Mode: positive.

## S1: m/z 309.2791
over 10%: 55.0548 [C4H7+],57.0705 [C4H9+],67.0546 [C5H7+],69.0703 [C5H9+],71.0858 [C5H11+],81.0702 [C6H9+],83.0858 [C6H11+],93.0700 [C7H9+],95.0856 [C7H11+],99.0805 [C6H11O+],107.0856 [C8H11+],109.1012 [C8H13+],121.1010,309.2815 [C20H37O2+ (precursor)]
Result: Ion formula C20H37O2+; adduct and structure open. Class: Fatty Acyls. (p = 1.00). Eluted at 7.4 min.

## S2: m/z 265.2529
over 10%: 55.0548 [C4H7+],67.0546 [C5H7+],69.0702 [C5H9+],81.0701 [C6H9+],83.0858 [C6H11+],93.0701 [C7H9+],95.0857 [C7H11+],97.1013 [C7H13+],107.0857 [C8H11+],109.1014 [C8H13+],121.1013,153.1275 [C10H17O+],167.1434 [C11H19O+ loss of C7H14],265.2528 [C18H33O+ (precursor)]
Result: Ion formula C18H33O+; adduct and structure open. Class: Fatty Acyls. (p = 1.00). Eluted at 7.4 min.

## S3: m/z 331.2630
over 10%: 67.0546 [C5H7+],81.0701 [C6H9+],93.0700 [C7H9+],95.0856 [C7H11+],105.0700 [C8H9+],107.0856 [C8H11+],109.1013 [C8H13+],119.0856 [C9H11+],121.1012,133.1012,135.1168,147.1169,161.1326 [C12H17+],331.2624 [C22H35O2+ (precursor)]
Result: C22H35O2+; most likely C22H34O2 as [M+H]+. No structure assigned. (p = 0.72). Eluted at 7.5 min.

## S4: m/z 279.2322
over 10%: 55.0184 [C3H3O+],67.0546 [C5H7+],69.0702 [C5H9+],81.0701 [C6H9+],83.0857 [C6H11+],93.0700 [C7H9+],95.0856 [C7H11+],107.0856 [C8H11+],109.1012 [C8H13+],121.1012,123.1168 [C9H15+],135.1168,153.1274 [C10H17O+],279.2318 [C18H31O2+ (precursor)]
Result: Ion formula C18H31O2+; adduct and structure open. Class: Fatty Acyls. (p = 1.00). Eluted at 7.5 min.

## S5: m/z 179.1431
over 10%: 67.0546 [C5H7+],79.0545 [C6H7+],81.0701 [C6H9+ loss of C6H10O],83.0492 [C5H7O+ loss of C7H12],91.0544 [C7H7+ loss of C5H12O],93.0699 [C7H9+ loss of C5H10O],95.0856 [C7H11+ loss of C5H8O],97.0648 [C6H9O+ loss of C6H10],105.0699 [C8H9+ loss of C4H10O],109.1013 [C8H13+ loss of C4H6O],119.0856 [C9H11+ loss of C3H8O],133.1013,161.1326 [C12H17+ loss of H2O],179.1430 [C12H19O+ (precursor)]
Result: Ion formula C12H19O+; adduct and structure open. (p = 1.00). Eluted at 7.5 min.

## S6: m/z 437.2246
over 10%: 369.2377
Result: Unknown. Eluted at 7.6 min.

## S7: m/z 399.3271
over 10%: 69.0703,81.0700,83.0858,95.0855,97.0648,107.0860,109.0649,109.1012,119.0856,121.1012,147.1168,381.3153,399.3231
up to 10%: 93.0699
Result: Unknown. Eluted at 7.6 min.

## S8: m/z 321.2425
over 10%: 67.0546 [C5H7+],69.0704 [C5H9+],81.0701 [C6H9+],83.0857 [C6H11+],93.0699 [C7H9+],95.0856 [C7H11+],107.0858 [C8H11+],109.1013 [C8H13+],121.1012,123.1170 [C9H15+],133.1012,151.1118 [C10H15O+],303.2314 [C20H31O2+ loss of H2O],321.2424 [C20H33O3+ (precursor)]
Result: Ion formula C20H33O3+; adduct and structure open. (p = 1.00). Eluted at 7.8 min.

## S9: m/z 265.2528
over 10%: 67.0546 [C5H7+],69.0702 [C5H9+],81.0700 [C6H9+],83.0856 [C6H11+],93.0698 [C7H9+],95.0855 [C7H11+],97.1013 [C7H13+],107.0856 [C8H11+],109.1012 [C8H13+],121.1012,123.1166 [C9H15+],135.1170,247.2419 [C18H31+ loss of H2O],265.2520 [C18H33O+ (precursor)]
Result: Ion formula C18H33O+; adduct and structure open. (p = 1.00). Eluted at 7.9 min.

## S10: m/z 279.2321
over 10%: 55.0183 [C3H3O+],67.0546 [C5H7+],69.0702 [C5H9+],81.0700 [C6H9+],83.0856 [C6H11+],93.0699 [C7H9+],95.0855 [C7H11+],107.0855 [C8H11+],109.1012 [C8H13+],121.1012,135.1168,153.1273 [C10H17O+],261.2214 [C18H29O+ loss of H2O],279.2323 [C18H31O2+ (precursor)]
Result: Ion formula C18H31O2+; adduct and structure open. Class: Fatty Acyls. (p = 1.00). Eluted at 7.9 min.

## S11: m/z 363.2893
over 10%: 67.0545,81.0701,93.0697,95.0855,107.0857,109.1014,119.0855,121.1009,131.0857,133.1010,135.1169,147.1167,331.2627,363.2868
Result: Unknown. Eluted at 8.4 min.

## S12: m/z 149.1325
over 10%: 79.0546 [C6H7+ loss of C5H10],81.0700 [C6H9+ loss of C5H8],93.0699 [C7H9+ loss of C4H8],107.0855 [C8H11+ loss of C3H6],121.1014,149.1324 [C11H17+ (precursor)]
up to 10%: 55.0549 [C4H7+ loss of C7H10],62.9587,67.0546 [C5H7+ loss of C6H10],69.0702 [C5H9+ loss of C6H8],116.9710
Result: Ion formula C11H17+; adduct and structure open. (p = 1.00). Eluted at 10.3 min.

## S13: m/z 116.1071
over 10%: 74.0967 [C4H12N+ loss of C2H2O],116.1069 [C6H14NO+ (precursor)]
up to 10%: 74.0603 [C3H8NO+ loss of C3H6]
Result: Ion formula C6H14NO+; adduct and structure open. Class: Carboxylic acids and derivatives. (p = 1.00). Eluted at 10.5 min.

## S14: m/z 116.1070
over 10%: 74.0602 [C3H8NO+ loss of C3H6],74.0967 [C4H12N+ loss of C2H2O],116.1070 [C6H14NO+ (precursor)]
Result: Ion formula C6H14NO+; adduct and structure open. Class: Carboxylic acids and derivatives. (p = 1.00). Eluted at 10.9 min.

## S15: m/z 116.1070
over 10%: 74.0967 [C4H12N+ loss of C2H2O],116.1070 [C6H14NO+ (precursor)]
up to 10%: 70.0655 [C4H8N+ loss of C2H6O],74.0602 [C3H8NO+ loss of C3H6]
Result: Ion formula C6H14NO+; adduct and structure open. (p = 1.00). Eluted at 11.3 min.

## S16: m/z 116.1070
over 10%: 74.0967 [C4H12N+ loss of C2H2O],116.1070 [C6H14NO+ (precursor)]
up to 10%: 74.0603 [C3H8NO+ loss of C3H6]
Result: Ion formula C6H14NO+; adduct and structure open. (p = 1.00). Eluted at 11.7 min.

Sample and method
Source given for the study: environmental samples
MS platform: Q Exactive
Method: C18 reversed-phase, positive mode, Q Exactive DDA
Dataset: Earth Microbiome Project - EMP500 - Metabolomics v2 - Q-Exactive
